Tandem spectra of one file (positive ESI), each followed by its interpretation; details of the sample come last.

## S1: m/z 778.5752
637.5576 100 C43H73O3+
354.2803 44 C24H36NO+
99.1171 17 C7H15+
95.0857 16 C7H11+
389.3057 16 C25H41O3+
93.0700 13 C7H9+
119.0859 13 C9H11+
386.2789 13
131.0858 13 C10H11+
387.2845 12
-> C45H81NO7P+; most likely C45H80NO7P as [M+H]+. No structure assigned. Class: Glycerophospholipids. Confidence 0.98. tR 22.1 min.

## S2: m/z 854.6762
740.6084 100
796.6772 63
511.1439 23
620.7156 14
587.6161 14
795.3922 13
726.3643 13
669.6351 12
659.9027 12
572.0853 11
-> No confident match or formula. tR 22.1 min.

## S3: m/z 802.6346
661.6151 100 C43H81O4+
425.4005 16 C27H53O3+
184.0741 15 C5H15NO4P+
219.2116 7 C16H27+
95.0858 6 C7H11+
121.1016 6 C9H13+
237.2224 6 C16H29O+
123.1171 5 C9H15+
135.1173 5 C10H15+
280.2644 5 C18H34NO+
-> Composition C45H89NO8P+; not identified further. Class: Glycerophospholipids. Confidence 1.00. tR 24.8 min.

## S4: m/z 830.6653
689.6473 100 C45H85O4+
184.0743 23 C5H15NO4P+
131.0862 18 C10H11+
453.4322 12 C29H57O3+
121.1018 7 C9H13+
95.0858 6 C7H11+
109.1017 6 C8H13+
219.2113 6 C16H27+
135.1175 5 C10H15+
265.2538 5 C18H33O+
-> Composition C47H93NO8P+; not identified further. Class: Glycerophospholipids. Confidence 0.99. tR 25.6 min.

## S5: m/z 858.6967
717.6771 100 C47H89O4+
184.0739 38 C5H15NO4P+
131.0855 11 C10H11+
109.1009 7 C8H13+
265.2518 7
95.0851 7 C7H11+
308.2969 5 C20H38NO+
97.1007 4 C7H13+
123.1171 4
518.9009 3
-> Composition C49H97NO8P+; not identified further. Class: Glycerophospholipids. Confidence 1.00. tR 26.1 min.

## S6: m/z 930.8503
631.5538 100 C40H73NO4+•
603.4797 55
913.8231 19 C59H109O6+ (loss of NH3)
629.5804 7
605.5110 4
657.5099 4
577.5682 4
659.5356 3
575.5140 3
-> Composition C59H112NO6+; not identified further. Class: Glycerolipids. Confidence 1.00. tR 28.9 min.

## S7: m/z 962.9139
689.7044 100
577.5323 99
663.6694 94 C44H87O3+
661.7261 39 C46H93O+
579.5435 31
549.5667 30
551.6127 25 C38H79O+
605.5514 19 C39H73O4+
945.9075 18
717.7917 17
-> Composition C61H120NO6+; not identified further. Class: Glycerolipids. Confidence 1.00. tR 31.1 min.

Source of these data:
Source: Homo sapiens
MS platform: LTQ Orbitrap Velos
Treatment: mock infection
Strain: HEK293T-ACE2
Material: cells
Study: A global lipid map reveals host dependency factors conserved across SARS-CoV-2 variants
